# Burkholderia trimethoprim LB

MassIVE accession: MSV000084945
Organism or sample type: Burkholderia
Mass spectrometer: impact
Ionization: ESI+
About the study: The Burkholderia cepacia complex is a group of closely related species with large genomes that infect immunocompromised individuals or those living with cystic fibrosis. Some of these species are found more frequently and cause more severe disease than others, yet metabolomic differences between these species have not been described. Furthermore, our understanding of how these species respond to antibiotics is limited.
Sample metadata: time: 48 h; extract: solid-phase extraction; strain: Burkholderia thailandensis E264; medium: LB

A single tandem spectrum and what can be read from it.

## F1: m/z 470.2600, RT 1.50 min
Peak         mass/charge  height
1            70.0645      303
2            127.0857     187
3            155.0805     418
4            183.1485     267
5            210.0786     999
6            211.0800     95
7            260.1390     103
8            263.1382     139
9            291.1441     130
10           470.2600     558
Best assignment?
Likely formula C21H35N5O7 ([M+H]+, ion C21H36N5O7+). Class: Polypeptides.
Fragment ions: 70.0645: C4H8N+; 127.0857: C6H11N2O+; 155.0805: C7H11N2O2+; 210.0786: C13H10N2O+•; 260.1390: C14H18N3O2+; 263.1382: C14H19N2O3+; 470.2600: C21H36N5O7+ (precursor)
Candidates for C21H35N5O7 [M+H]+, with the chance of each: CCC(C)C(NC(=O)C1CCCN1C(=O)C1CCCN1C(=O)CN)C(=O)NC(CO)C(=O)O (in silico) (0.12); CC(C)CC(NC(=O)C1CCCN1C(=O)C1CCCN1C(=O)CN)C(=O)NC(CO)C(=O)O (in silico) (0.04); other (0.84)
